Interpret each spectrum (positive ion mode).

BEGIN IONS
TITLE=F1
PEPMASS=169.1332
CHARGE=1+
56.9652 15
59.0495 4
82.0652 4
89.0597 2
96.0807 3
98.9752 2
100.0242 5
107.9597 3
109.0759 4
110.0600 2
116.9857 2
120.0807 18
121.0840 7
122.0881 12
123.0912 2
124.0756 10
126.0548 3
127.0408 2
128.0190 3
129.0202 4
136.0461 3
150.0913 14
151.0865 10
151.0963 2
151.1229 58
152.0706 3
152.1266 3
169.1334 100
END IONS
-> The ion is C9H17N2O+. Confidence 0.99. Eluted at 33 s.
Fragment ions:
169.1334 C9H17N2O+ precursor
151.1229 C9H15N2+ loss of H2O
124.0756 C7H10NO+ loss of C2H7N
120.0807 C8H10N+ loss of CH7NO
109.0759 C6H9N2+ loss of C3H8O
96.0807 C6H10N+ loss of C3H7NO
82.0652 C5H8N+ loss of C4H9NO
59.0495 C3H7O+

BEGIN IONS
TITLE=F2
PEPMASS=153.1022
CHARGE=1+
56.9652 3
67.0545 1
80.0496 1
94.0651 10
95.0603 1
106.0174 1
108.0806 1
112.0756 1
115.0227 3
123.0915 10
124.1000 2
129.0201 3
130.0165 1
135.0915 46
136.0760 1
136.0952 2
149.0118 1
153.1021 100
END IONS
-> C8H13N2O+; most likely C8H12N2O as [M+H]+. No structure assigned. Confidence 0.92. Eluted at 59 s.
Possible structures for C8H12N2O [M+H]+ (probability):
(3,5,6-trimethylpyrazin-2-yl)methanol, Cc1nc(C)c(CO)nc1C: 0.41
(2,4,6-trimethylpyrimidin-5-yl)methanol, Cc1nc(C)c(CO)c(C)n1: 0.09
something else: 0.50
Fragment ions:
153.1021 C8H13N2O+ precursor
135.0915 C8H11N2+ loss of H2O
123.0915 C7H11N2+ loss of CH2O
94.0651 C6H8N+ loss of C2H5NO

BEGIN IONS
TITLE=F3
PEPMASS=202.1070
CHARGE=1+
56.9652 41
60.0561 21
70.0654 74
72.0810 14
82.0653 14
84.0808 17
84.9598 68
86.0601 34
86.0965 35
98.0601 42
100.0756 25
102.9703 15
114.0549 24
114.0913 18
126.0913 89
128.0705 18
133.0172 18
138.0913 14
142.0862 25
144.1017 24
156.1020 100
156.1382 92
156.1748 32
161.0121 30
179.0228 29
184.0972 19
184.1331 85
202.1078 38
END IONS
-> The ion is C9H16NO4+. Confidence 0.99. Eluted at 60 s.
Fragment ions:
202.1078 C9H16NO4+ precursor
184.0972 C9H14NO3+ loss of H2O
156.1020 C8H14NO2+ loss of CH2O2
144.1017 C7H14NO2+ loss of C2H2O2
142.0862 C7H12NO2+ loss of C2H4O2
138.0913 C8H12NO+ loss of CH2O2 + H2O
128.0705 C6H10NO2+ loss of C3H6O2
126.0913 C7H12NO+ loss of C2H4O3
114.0913 C6H12NO+ loss of C3H4O3
114.0549 C5H8NO2+ loss of C4H8O2
100.0756 C5H10NO+
98.0601 C5H8NO+
86.0965 C5H12N+
86.0601 C4H8NO+
84.0808 C5H10N+
82.0653 C5H8N+
72.0810 C4H10N+
70.0654 C4H8N+

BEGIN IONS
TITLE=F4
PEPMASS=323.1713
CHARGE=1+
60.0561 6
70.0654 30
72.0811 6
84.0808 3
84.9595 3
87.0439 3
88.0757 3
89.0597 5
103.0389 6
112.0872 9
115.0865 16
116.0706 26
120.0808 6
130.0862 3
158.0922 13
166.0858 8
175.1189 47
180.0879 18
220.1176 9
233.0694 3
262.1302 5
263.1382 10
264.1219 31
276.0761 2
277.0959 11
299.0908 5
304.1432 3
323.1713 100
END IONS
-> C15H23N4O4+; most likely C15H22N4O4 as [M+H]+. No structure assigned. Confidence 0.92. Eluted at 98 s.
Fragment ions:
323.1713 C15H23N4O4+ precursor
264.1219 C14H18NO4+ loss of CH5N3
263.1382 C14H19N2O3+ loss of CH4N2O
262.1302 C14H18N2O3+•
175.1189 C6H15N4O2+
166.0858 C9H12NO2+
158.0922 C6H12N3O2+
130.0862 C6H12NO2+
120.0808 C8H10N+
116.0706 C5H10NO2+
115.0865 C5H11N2O+
112.0872 C5H10N3+
103.0389 C4H7O3+
88.0757 C4H10NO+
87.0439 C4H7O2+
84.0808 C5H10N+
72.0811 C4H10N+
70.0654 C4H8N+

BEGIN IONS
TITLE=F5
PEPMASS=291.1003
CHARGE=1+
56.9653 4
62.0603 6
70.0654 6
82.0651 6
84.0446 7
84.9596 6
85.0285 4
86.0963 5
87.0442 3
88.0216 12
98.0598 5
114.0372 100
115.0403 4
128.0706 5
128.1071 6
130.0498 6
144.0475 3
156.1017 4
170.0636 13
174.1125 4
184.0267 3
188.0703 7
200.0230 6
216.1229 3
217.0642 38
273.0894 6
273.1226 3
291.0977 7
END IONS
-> C11H19N2O5S+; most likely C11H18N2O5S as [M+H]+. No structure assigned. Class: Carboxylic acids and derivatives. Confidence 0.93. Eluted at 118 s.
Fragment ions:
291.0977 C11H19N2O5S+ precursor
273.0894 C11H17N2O4S+ loss of H2O
217.0642 C8H13N2O3S+ loss of C3H6O2
188.0703 C11H10NO2+
170.0636 C8H12NOS+
156.1017 C8H14NO2+
130.0498 C5H8NO3+
128.1071 C7H14NO+
128.0706 C6H10NO2+
114.0372 C5H8NS+
98.0598 C5H8NO+
88.0216 C3H6NS+
86.0963 C5H12N+
84.0446 C4H6NO+
82.0651 C5H8N+
70.0654 C4H8N+
62.0603 C2H8NO+

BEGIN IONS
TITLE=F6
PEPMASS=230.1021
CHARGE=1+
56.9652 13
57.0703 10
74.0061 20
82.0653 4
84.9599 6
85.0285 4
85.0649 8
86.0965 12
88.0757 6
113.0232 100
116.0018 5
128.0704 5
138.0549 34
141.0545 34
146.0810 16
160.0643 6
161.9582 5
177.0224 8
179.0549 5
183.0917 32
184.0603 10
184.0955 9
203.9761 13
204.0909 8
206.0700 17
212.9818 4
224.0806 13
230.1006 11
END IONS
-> C10H16NO5+; most likely C10H15NO5 as [M+H]+. No structure assigned. Class: Carboxylic acids and derivatives. Confidence 0.93. Eluted at 135 s.
Fragment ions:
230.1006 C10H16NO5+ precursor
184.0603 C8H10NO4+ loss of C2H6O
146.0810 C6H12NO3+ loss of C4H4O2
141.0545 C7H9O3+ loss of C3H7NO2
138.0549 C7H8NO2+ loss of C3H8O3
128.0704 C6H10NO2+
113.0232 C5H5O3+
88.0757 C4H10NO+
86.0965 C5H12N+
85.0649 C5H9O+
85.0285 C4H5O2+
82.0653 C5H8N+
57.0703 C4H9+

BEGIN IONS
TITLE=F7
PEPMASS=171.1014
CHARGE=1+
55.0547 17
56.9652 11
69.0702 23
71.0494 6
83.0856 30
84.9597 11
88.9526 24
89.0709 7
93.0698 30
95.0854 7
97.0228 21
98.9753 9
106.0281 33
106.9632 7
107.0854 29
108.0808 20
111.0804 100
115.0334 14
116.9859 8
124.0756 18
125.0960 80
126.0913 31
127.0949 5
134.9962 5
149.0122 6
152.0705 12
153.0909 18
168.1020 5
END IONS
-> The ion is C9H15O3+. Confidence 1.00. Eluted at 138 s.
Fragment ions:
153.0909 C9H13O2+ loss of H2O
125.0960 C8H13O+ loss of CH2O2
111.0804 C7H11O+ loss of C2H4O2
107.0854 C8H11+ loss of CH2O2 + H2O
95.0854 C7H11+ loss of C2H4O3
93.0698 C7H9+ loss of C2H6O3
83.0856 C6H11+ loss of C3H4O3
71.0494 C4H7O+
69.0702 C5H9+
55.0547 C4H7+

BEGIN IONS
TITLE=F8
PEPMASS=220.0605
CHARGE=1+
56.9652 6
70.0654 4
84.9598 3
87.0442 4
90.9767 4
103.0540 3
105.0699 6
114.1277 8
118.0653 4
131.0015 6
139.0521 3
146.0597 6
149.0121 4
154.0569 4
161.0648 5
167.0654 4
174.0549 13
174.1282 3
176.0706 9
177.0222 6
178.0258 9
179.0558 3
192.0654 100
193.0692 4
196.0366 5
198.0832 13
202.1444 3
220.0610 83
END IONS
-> The ion is C11H10NO4+. Confidence 0.99. Eluted at 139 s.
Possible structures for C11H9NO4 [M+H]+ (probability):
4-hydroxy-8-methoxyquinoline-2-carboxylic acid, COc1cccc2c(O)cc(C(=O)O)nc12: 0.28
7-methoxy-1-oxo-2H-isoquinoline-3-carboxylic acid, COc1ccc2cc(C(=O)O)[nH]c(=O)c2c1: 0.05
something else: 0.67
Fragment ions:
220.0610 C11H10NO4+ precursor
192.0654 C10H10NO3+ loss of CO
176.0706 C10H10NO2+ loss of CO2
174.0549 C10H8NO2+ loss of CH2O2
146.0597 C9H8NO+ loss of C2H2O3
105.0699 C8H9+

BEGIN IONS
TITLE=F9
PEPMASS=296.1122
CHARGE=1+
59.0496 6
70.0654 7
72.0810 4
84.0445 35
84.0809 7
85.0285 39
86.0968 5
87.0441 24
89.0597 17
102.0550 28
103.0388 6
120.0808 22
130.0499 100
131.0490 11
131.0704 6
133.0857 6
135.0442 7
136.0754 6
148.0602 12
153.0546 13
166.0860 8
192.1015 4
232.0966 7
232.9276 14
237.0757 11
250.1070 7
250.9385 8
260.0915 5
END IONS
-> C14H18NO6+; most likely C14H17NO6 as [M+H]+. No structure assigned. Confidence 0.98. Eluted at 150 s.
Possible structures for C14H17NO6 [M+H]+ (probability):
O=C(O)CCC(NC(=O)C(O)Cc1ccccc1)C(=O)O (in silico): 0.13
2-[[(1R)-1-carboxy-2-phenylethyl]amino]pentanedioic acid, O=C(O)CCC(NC(Cc1ccccc1)C(=O)O)C(=O)O: 0.04
something else: 0.83
Fragment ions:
260.0915 C14H14NO4+ loss of 2 H2O
250.1070 C13H16NO4+ loss of CH2O2
237.0757 C12H13O5+ loss of C2H5NO
232.0966 C13H14NO3+ loss of CH2O2 + H2O
166.0860 C9H12NO2+
153.0546 C8H9O3+
148.0602 C5H10NO4+
136.0754 C8H10NO+
135.0442 C8H7O2+
131.0704 C6H11O3+
131.0490 C9H7O+
130.0499 C5H8NO3+
120.0808 C8H10N+
103.0388 C4H7O3+
102.0550 C4H8NO2+
89.0597 C4H9O2+
87.0441 C4H7O2+
86.0968 C5H12N+
85.0285 C4H5O2+
84.0809 C5H10N+
84.0445 C4H6NO+
72.0810 C4H10N+
70.0654 C4H8N+
59.0496 C3H7O+

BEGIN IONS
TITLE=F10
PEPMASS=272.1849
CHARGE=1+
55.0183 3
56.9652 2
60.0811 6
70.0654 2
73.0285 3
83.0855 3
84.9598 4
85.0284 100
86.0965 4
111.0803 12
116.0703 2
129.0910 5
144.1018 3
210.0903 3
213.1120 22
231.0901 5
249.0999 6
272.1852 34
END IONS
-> CAR 7:1, C14H25NO4, [M+H]+; acylcarnitine by its class-specific fragments. Eluted at 179 s.
Fragment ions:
272.1852 C14H26NO4+ precursor
213.1120 C11H17O4+ loss of C3H9N
129.0910 C7H13O2+
111.0803 C7H11O+
85.0284 C4H5O2+
60.0811 C3H10N+

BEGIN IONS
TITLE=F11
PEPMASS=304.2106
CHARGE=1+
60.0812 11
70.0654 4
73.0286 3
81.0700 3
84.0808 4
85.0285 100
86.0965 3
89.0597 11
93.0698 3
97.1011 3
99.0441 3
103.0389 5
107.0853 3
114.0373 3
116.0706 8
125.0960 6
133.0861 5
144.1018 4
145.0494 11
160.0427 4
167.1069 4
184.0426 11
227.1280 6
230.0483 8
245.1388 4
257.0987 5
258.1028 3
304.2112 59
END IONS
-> Fragments are those of a acylcarnitine. Mass fits CAR 8:0;O, C15H29NO5, as [M+H]+. The places of the oxygens and of any double bond are not determined. Eluted at 187 s.
Fragment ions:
304.2112 C15H30NO5+ precursor
245.1388 C12H21O5+ loss of C3H9N
227.1280 C12H19O4+ loss of C3H11NO
145.0494 C6H9O4+
125.0960 C8H13O+
116.0706 C5H10NO2+
103.0389 C4H7O3+
89.0597 C4H9O2+
85.0285 C4H5O2+
60.0812 C3H10N+

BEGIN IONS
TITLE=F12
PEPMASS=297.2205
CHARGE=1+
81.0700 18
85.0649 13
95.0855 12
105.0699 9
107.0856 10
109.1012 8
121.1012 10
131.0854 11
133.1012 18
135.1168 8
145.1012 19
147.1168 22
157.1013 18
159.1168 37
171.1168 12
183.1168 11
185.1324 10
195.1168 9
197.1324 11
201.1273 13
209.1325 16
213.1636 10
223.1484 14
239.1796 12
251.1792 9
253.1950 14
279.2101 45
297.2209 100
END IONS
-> The ion is C21H29O+. Confidence 1.00. Eluted at 229 s.
Fragment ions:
297.2209 C21H29O+ precursor
279.2101 C21H27+ loss of H2O
253.1950 C19H25+ loss of C2H4O
251.1792 C19H23+ loss of C2H6O
239.1796 C18H23+ loss of C3H6O
223.1484 C17H19+ loss of C4H10O
213.1636 C16H21+ loss of C5H8O
209.1325 C16H17+ loss of C5H12O
201.1273 C14H17O+ loss of C7H12
197.1324 C15H17+
195.1168 C15H15+
185.1324 C14H17+
183.1168 C14H15+
171.1168 C13H15+
159.1168 C12H15+
157.1013 C12H13+
147.1168 C11H15+
145.1012 C11H13+
135.1168 C10H15+
131.0854 C10H11+
121.1012 C9H13+
109.1012 C8H13+
107.0856 C8H11+
105.0699 C8H9+
95.0855 C7H11+
85.0649 C5H9O+
81.0700 C6H9+

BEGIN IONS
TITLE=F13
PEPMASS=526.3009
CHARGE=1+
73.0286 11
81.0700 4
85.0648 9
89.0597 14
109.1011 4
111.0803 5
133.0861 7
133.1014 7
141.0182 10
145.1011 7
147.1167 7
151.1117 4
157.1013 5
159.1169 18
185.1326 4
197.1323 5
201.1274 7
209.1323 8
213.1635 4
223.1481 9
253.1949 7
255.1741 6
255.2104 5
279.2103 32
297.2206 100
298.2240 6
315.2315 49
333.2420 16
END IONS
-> C27H44NO9+; most likely C27H40O9 as [M+NH4]+. No structure assigned. Confidence 0.98. Eluted at 230 s.
Fragment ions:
333.2420 C21H33O3+
315.2315 C21H31O2+
297.2206 C21H29O+
279.2103 C21H27+
255.2104 C19H27+
255.1741 C18H23O+
253.1949 C19H25+
223.1481 C17H19+
213.1635 C16H21+
209.1323 C16H17+
201.1274 C14H17O+
197.1323 C15H17+
185.1326 C14H17+
159.1169 C12H15+
157.1013 C12H13+
147.1167 C11H15+
145.1011 C11H13+
141.0182 C6H5O4+
111.0803 C7H11O+
89.0597 C4H9O2+
85.0648 C5H9O+
81.0700 C6H9+
73.0286 C3H5O2+

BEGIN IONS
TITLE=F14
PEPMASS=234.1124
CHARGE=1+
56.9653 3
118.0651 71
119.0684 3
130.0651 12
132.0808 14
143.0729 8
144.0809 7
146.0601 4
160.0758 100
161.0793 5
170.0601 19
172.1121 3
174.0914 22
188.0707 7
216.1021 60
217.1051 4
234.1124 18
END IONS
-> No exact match. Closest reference: Methyl-2-hydroxy-3-(1H-indol-2-yl)propanoate, COC(=O)C(O)Cc1cc2ccccc2[nH]1 ([M+H]+ 220.0968), shifted by +14.0157 (+CH2). (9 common, 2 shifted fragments) So [M+H]+ of C13H15NO3. Reads as one more CH2 (methylated form or homolog). Treat the relationship as a lead only. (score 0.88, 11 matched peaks). Eluted at 241 s.
Fragment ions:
234.1124 C13H16NO3+ precursor
216.1021 C13H14NO2+ loss of H2O
174.0914 C11H12NO+ loss of C2H4O2
172.1121 C12H14N+ loss of CH2O3
170.0601 C11H8NO+ loss of C2H8O2
160.0758 C10H10NO+ loss of C3H6O2
144.0809 C10H10N+ loss of C3H6O3
132.0808 C9H10N+
130.0651 C9H8N+
118.0651 C8H8N+

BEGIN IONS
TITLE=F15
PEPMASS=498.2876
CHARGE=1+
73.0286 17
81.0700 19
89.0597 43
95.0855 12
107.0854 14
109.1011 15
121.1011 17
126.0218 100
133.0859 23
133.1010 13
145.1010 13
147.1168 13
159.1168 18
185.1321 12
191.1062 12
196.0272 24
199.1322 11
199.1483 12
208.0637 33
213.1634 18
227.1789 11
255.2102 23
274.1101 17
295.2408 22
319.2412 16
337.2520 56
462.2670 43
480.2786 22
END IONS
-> The ion is C26H44NO6S+. Class: Steroids and steroid derivatives. Confidence 0.99. Eluted at 248 s.
Fragment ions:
480.2786 C26H42NO5S+ loss of H2O
462.2670 C26H40NO4S+ loss of 2 H2O
337.2520 C24H33O+
319.2412 C24H31+
295.2408 C22H31+
274.1101 C12H20NO4S+
255.2102 C19H27+
227.1789 C17H23+
213.1634 C16H21+
208.0637 C7H14NO4S+
199.1483 C15H19+
199.1322 C11H19O3+
196.0272 C5H10NO5S+
191.1062 C12H15O2+
185.1321 C14H17+
159.1168 C12H15+
147.1168 C11H15+
145.1010 C11H13+
126.0218 C2H8NO3S+
121.1011 C9H13+
109.1011 C8H13+
107.0854 C8H11+
95.0855 C7H11+
81.0700 C6H9+
73.0286 C3H5O2+

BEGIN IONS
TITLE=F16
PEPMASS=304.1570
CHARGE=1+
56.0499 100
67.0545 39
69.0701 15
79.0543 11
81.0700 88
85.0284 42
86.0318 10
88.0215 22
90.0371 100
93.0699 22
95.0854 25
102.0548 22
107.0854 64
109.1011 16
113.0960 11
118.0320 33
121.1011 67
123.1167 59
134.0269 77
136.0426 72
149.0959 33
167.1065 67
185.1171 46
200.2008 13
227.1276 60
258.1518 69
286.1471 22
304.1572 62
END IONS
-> C14H26NO4S+; most likely C14H25NO4S as [M+H]+. No structure assigned. Class: Carboxylic acids and derivatives. Confidence 0.72. Eluted at 251 s.
Fragment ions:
304.1572 C14H26NO4S+ precursor
286.1471 C14H24NO3S+ loss of H2O
258.1518 C13H24NO2S+ loss of CH2O2
227.1276 C12H19O4+ loss of C2H7NS
200.2008 C12H26NO+
185.1171 C10H17O3+
167.1065 C10H15O2+
149.0959 C10H13O+
136.0426 C4H10NO2S+
134.0269 C4H8NO2S+
123.1167 C9H15+
121.1011 C9H13+
118.0320 C4H8NOS+
113.0960 C7H13O+
109.1011 C8H13+
107.0854 C8H11+
102.0548 C4H8NO2+
95.0854 C7H11+
93.0699 C7H9+
90.0371 C3H8NS+
88.0215 C3H6NS+
85.0284 C4H5O2+
81.0700 C6H9+
79.0543 C6H7+
69.0701 C5H9+
67.0545 C5H7+
56.0499 C3H6N+

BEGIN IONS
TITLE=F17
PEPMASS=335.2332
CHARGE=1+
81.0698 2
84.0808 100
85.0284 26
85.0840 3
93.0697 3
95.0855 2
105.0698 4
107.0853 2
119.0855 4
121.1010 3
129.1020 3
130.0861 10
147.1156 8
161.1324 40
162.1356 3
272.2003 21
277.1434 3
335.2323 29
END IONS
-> The ion is C19H31N2O3+. Confidence 0.99. Eluted at 255 s.
Fragment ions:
335.2323 C19H31N2O3+ precursor
272.2003 C18H26NO+ loss of CH5NO2
161.1324 C12H17+
130.0861 C6H12NO2+
85.0284 C4H5O2+
84.0808 C5H10N+

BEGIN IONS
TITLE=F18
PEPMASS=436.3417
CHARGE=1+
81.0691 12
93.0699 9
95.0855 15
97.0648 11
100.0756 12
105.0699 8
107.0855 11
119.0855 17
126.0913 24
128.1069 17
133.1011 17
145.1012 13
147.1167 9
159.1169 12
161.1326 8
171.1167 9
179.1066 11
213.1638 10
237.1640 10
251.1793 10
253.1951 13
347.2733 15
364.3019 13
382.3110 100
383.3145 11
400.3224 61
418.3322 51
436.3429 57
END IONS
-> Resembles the [M+H]+ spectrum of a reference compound (CC(CCCN1CCCC1C(=O)O)C1CCC2C3C(O)CC4CC(O)CCC4(C)C3CC(O)C12C, m/z 492.3684); the precursor differs by -C3H4O. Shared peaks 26, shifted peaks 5. Formula C26H45NO4, [M+H]+. Treat the relationship as a lead only. Eluted at 262 s.
Fragment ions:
436.3429 C26H46NO4+ precursor
418.3322 C26H44NO3+ loss of H2O
400.3224 C26H42NO2+ loss of 2 H2O
382.3110 C26H40NO+ loss of 3 H2O
213.1638 C16H21+
171.1167 C13H15+
161.1326 C12H17+
159.1169 C12H15+
147.1167 C11H15+
145.1012 C11H13+
128.1069 C7H14NO+
119.0855 C9H11+
107.0855 C8H11+
105.0699 C8H9+
100.0756 C5H10NO+
95.0855 C7H11+
93.0699 C7H9+
81.0691 C6H9+

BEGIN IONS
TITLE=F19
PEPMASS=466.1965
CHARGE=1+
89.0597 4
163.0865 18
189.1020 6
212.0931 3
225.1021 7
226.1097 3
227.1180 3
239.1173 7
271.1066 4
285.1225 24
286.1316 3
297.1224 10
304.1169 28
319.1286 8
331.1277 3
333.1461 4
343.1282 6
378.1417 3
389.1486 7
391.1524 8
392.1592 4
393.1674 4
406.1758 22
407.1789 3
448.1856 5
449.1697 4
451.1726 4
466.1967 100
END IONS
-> C25H28N3O6+; most likely C25H27N3O6 as [M+H]+. No structure assigned. Class: Tetrapyrroles and derivatives. Confidence 0.97. Eluted at 264 s.
Possible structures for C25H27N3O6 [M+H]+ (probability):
Uroerythrin, C=CC1=C(C)C(=O)N=C1C=c1[nH]c(=Cc2[nH]c(O)c(C)c2CCC(=O)O)c(CCC(=O)O)c1C: 0.29
C=CC1=C(C)C(=Cc2[nH]c(C=C3NC(=O)C(C)=C3CCC(=O)O)c(CCC(=O)O)c2C)NC1=O: 0.25
something else: 0.46
Fragment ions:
466.1967 C25H28N3O6+ precursor
451.1726 C24H25N3O6+•
449.1697 C25H25N2O6+ loss of NH3
448.1856 C25H26N3O5+ loss of H2O
406.1758 C23H24N3O4+ loss of C2H4O2
392.1592 C22H22N3O4+ loss of C3H6O2
389.1486 C23H21N2O4+ loss of C2H7NO2
343.1282 C18H19N2O5+
333.1461 C17H21N2O5+
331.1277 C17H19N2O5+
319.1286 C16H19N2O5+
304.1169 C16H18NO5+
297.1224 C17H17N2O3+
285.1225 C16H17N2O3+
271.1066 C15H15N2O3+
239.1173 C15H15N2O+
227.1180 C14H15N2O+
226.1097 C14H14N2O+•
225.1021 C14H13N2O+
212.0931 C13H12N2O+•
189.1020 C11H13N2O+
163.0865 C9H11N2O+

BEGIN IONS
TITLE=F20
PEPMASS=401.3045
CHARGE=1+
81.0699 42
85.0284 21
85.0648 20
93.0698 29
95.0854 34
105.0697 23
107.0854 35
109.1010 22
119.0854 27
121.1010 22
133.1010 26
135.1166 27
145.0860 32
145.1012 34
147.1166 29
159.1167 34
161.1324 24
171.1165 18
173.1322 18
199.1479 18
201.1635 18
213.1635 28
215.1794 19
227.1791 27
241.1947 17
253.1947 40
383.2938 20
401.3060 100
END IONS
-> Level 3: related to the [M+H]+ ion of a known compound, CC(CCCNc1c(O)cccc1C(=O)O)C1CCC2C3C(O)CC4CC(O)CCC4(C)C3CC(O)C12C, with -C5H7NO3 (-129.0426 Da). (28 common, 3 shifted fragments) So [M+H]+ of C26H40O3. The link is tentative. Eluted at 264 s.
Fragment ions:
401.3060 C26H41O3+ precursor
383.2938 C26H39O2+ loss of H2O
253.1947 C19H25+
227.1791 C17H23+
215.1794 C16H23+
213.1635 C16H21+
199.1479 C15H19+
173.1322 C13H17+
171.1165 C13H15+
161.1324 C12H17+
159.1167 C12H15+
147.1166 C11H15+
145.1012 C11H13+
135.1166 C10H15+
121.1010 C9H13+
119.0854 C9H11+
109.1010 C8H13+
107.0854 C8H11+
105.0697 C8H9+
95.0854 C7H11+
93.0698 C7H9+
81.0699 C6H9+

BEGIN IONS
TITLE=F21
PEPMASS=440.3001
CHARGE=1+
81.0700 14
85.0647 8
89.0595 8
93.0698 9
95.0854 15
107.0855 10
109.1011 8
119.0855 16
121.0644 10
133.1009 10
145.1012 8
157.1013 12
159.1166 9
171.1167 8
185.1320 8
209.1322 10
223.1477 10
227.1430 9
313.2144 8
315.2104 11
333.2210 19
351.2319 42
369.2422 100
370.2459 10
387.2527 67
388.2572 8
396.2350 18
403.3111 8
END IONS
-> C24H42NO6+; most likely C24H38O6 as [M+NH4]+. No structure assigned. Confidence 0.96. Eluted at 265 s.
Fragment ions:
387.2527 C24H35O4+ loss of 2 H2O + NH3
369.2422 C24H33O3+ loss of H9NO3
351.2319 C24H31O2+ loss of H11NO4
313.2144 C21H29O2+
227.1430 C16H19O+
223.1477 C17H19+
209.1322 C16H17+
185.1320 C14H17+
171.1167 C13H15+
159.1166 C12H15+
157.1013 C12H13+
145.1012 C11H13+
121.0644 C8H9O+
119.0855 C9H11+
109.1011 C8H13+
107.0855 C8H11+
95.0854 C7H11+
93.0698 C7H9+
85.0647 C5H9O+
81.0700 C6H9+

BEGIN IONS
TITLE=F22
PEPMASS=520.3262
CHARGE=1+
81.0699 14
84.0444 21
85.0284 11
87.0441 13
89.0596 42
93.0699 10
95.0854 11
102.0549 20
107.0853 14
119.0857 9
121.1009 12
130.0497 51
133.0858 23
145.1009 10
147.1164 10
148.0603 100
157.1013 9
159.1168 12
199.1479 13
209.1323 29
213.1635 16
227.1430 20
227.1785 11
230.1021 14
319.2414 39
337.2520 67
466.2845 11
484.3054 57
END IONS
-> The ion is C29H46NO7+. Class: Steroids and steroid derivatives. Confidence 1.00. Eluted at 266 s.
Fragment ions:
484.3054 C29H42NO5+ loss of 2 H2O
337.2520 C24H33O+
230.1021 C10H16NO5+
227.1785 C17H23+
227.1430 C16H19O+
213.1635 C16H21+
209.1323 C16H17+
199.1479 C15H19+
159.1168 C12H15+
157.1013 C12H13+
148.0603 C5H10NO4+
147.1164 C11H15+
145.1009 C11H13+
130.0497 C5H8NO3+
121.1009 C9H13+
119.0857 C9H11+
107.0853 C8H11+
102.0549 C4H8NO2+
95.0854 C7H11+
93.0699 C7H9+
87.0441 C4H7O2+
85.0284 C4H5O2+
84.0444 C4H6NO+
81.0699 C6H9+

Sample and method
Organism: Homo sapiens
Acquired on: Q Exactive
Study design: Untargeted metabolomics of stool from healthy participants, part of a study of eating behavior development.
Extract: ethanol-water (9:1)
Clinical group: healthy
Method: C18 RP-UHPLC, Q Exactive, positive mode
Material: stool
Title: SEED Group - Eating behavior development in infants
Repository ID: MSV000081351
